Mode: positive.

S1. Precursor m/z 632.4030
strong (>30%): 97.101 [C7H13+] 107.086 [C8H11+] 125.096 189.112 [C9H17O4+] 227.128 [C12H19O4+]
medium (5-30%): 79.054 [C6H7+] 81.070 [C6H9+] 83.086 [C6H11+] 93.070 [C7H9+] 95.086 [C7H11+] 105.070 [C8H9+] 109.065 [C7H9O+] 109.101 [C8H13+] 133.101 [C10H13+] 153.091 [C9H13O2+] 245.138 [C12H21O5+] 409.258 [C23H37O6+] 415.233 [C21H35O8+]
Result: Likely formula C32H54O11 ([M+NH4]+, ion C32H58NO11+). Eluted at 5.6 min.

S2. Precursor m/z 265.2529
strong (>30%): 81.070 [C6H9+] 83.086 [C6H11+] 93.070 [C7H9+] 95.085 [C7H11+] 97.101 [C7H13+] 107.085 [C8H11+] 109.101 [C8H13+] 121.101 135.117 [C10H15+] 149.132 [C11H17+] 247.242 [C18H31+ (H2O lost)] 265.252 [precursor]
medium (5-30%): 79.054 [C6H7+] 97.065 [C6H9O+] 111.117 [C8H15+] 123.117 [C9H15+] 163.148 [C12H19+] 177.164 [C13H21+ (C5H12O lost)]
Result: Lipid FA 18:1 (C18H34O2, [M+H-H2O]+), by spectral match. Eluted at 6.4 min.

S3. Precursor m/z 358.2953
strong (>30%): 298.274 [C18H36NO2+ (C2H4O2 lost)]
medium (5-30%): 87.044 [C4H7O2+] 88.076 [C4H10NO+] 130.086 [C6H12NO2+] 148.097 [C6H14NO3+] 255.232 [C16H31O2+]
Result: Composition C20H40NO4+; not identified further. Eluted at 6.5 min.

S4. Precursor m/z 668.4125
strong (>30%): 89.060 [C4H9O2+] 281.167 [C17H26ClO+]
medium (5-30%): 85.101 [C6H13+] 133.086 [C6H13O3+] 155.026 [C8H8ClO+] 169.041 [C9H10ClO+] 177.112 [C8H17O4+] 325.193 [C19H30ClO2+] 369.219
weak (<5%): 197.073 [C11H14ClO+] 651.386 [C33H60ClO10+ (NH3 lost)]
Result: Level 3: related to the [M+NH4]+ ion of Nonoxynol-9, CCCCCCCCCc1ccc(OCCOCCOCCOCCOCCOCCOCCOCCOCCO)cc1, with +Cl -H (+33.9610 Da). Formula C33H59ClO10, [M+NH4]+. The formula is firmer than the structure. Eluted at 6.6 min.

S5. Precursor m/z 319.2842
strong (>30%): 89.060
medium (5-30%): 85.101 [C6H13+] 133.086 151.097 [C6H15O4+]
weak (<5%): 107.070 [C4H11O3+]
Result: Composition C18H39O4+; not identified further. Likely class: Organooxygen compounds. Eluted at 6.6 min.

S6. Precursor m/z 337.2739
strong (>30%): 81.070 [C6H9+] 95.085 [C7H11+] 109.101 [C8H13+] 337.274 [precursor]
medium (5-30%): 79.054 [C6H7+] 83.086 [C6H11+] 91.054 [C7H7+] 93.070 [C7H9+] 97.101 [C7H13+] 107.085 [C8H11+] 119.085 [C9H11+] 121.101 123.117 [C9H15+] 133.101 [C10H13+] 135.117 [C10H15+] 137.133 [C10H17+] 161.133 [C12H17+] 263.237 [C18H31O+ (C3H6O2 lost)]
Result: Composition C21H37O3+; not identified further. Eluted at 6.9 min.

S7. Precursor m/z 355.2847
strong (>30%): 355.282 [precursor]
medium (5-30%): 81.070 [C6H9+] 83.086 [C6H11+] 95.085 [C7H11+] 97.101 [C7H13+] 107.085 [C8H11+] 109.101 [C8H13+] 121.101 133.101 [C10H13+] 179.070 207.065 245.226 [C18H29+] 263.236 [C18H31O+ (C3H8O3 lost)]
weak (<5%): 93.070 [C7H9+] 123.117 [C9H15+] 135.116 [C10H15+] 147.116 [C11H15+] 161.132 [C12H17+]
Result: C21H38O4, [M+H]+: MG 18:2 or an isomer (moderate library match). Eluted at 6.9 min.

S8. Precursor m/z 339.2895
strong (>30%): 81.070 [C6H9+] 83.086 [C6H11+] 95.086 [C7H11+] 339.290 [precursor]
medium (5-30%): 79.054 [C6H7+] 85.101 [C6H13+] 93.070 [C7H9+] 97.101 [C7H13+] 107.085 [C8H11+] 109.101 [C8H13+] 111.080 [C7H11O+] 111.117 [C8H15+] 121.101 123.117 [C9H15+] 135.117 [C10H15+] 149.132 [C11H17+] 163.148 [C12H19+]
weak (<5%): 265.252 [C18H33O+ (C3H6O2 lost)]
Result: Likely formula C21H40O4 ([M+H-H2O]+, ion C21H39O3+). Likely class: Glycerolipids. Eluted at 7.2 min.

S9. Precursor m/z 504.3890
strong (>30%): 83.086 [C6H11+] 111.081 [C7H11O+] 175.096 [C8H15O4+] 213.112 [C11H17O4+] 231.123 [C11H19O5+] 313.273 [C19H37O3+] 469.352 [C27H49O6+ (H2O + NH3 lost)]
medium (5-30%): 81.070 [C6H9+] 85.101 [C6H13+] 93.069 [C7H9+] 95.085 [C7H11+] 97.065 [C6H9O+] 109.101 [C8H13+] 123.117 [C9H15+] 155.907 157.086 [C8H13O3+] 341.821 375.173
Result: Composition C27H54NO7+; not identified further. Likely class: Glycerolipids. Eluted at 7.5 min.

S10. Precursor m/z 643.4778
strong (>30%): 83.086 [C6H11+] 97.101 [C7H13+] 125.096 189.112 [C9H17O4+] 227.128 [C12H19O4+] 369.228 [C20H33O6+] 387.238 [C20H35O7+] 483.367 [C28H51O6+] 625.466 [C36H65O8+ (H2O lost)]
medium (5-30%): 79.054 [C6H7+] 81.070 [C6H9+] 95.085 [C7H11+] 107.086 [C8H11+] 153.091 [C9H13O2+] 171.101 [C9H15O3+] 245.138 [C12H21O5+] 313.273 [C19H37O3+] 455.374 [C27H51O5+]
Result: Likely formula C36H66O9 ([M+H]+, ion C36H67O9+). Eluted at 8.2 min.

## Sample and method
Organism listed for the study: Homo sapiens
Mass spectrometer: Q Exactive
Study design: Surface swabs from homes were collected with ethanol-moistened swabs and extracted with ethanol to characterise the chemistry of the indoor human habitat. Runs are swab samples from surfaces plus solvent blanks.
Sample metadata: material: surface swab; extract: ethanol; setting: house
Study: Homechem LCMS data
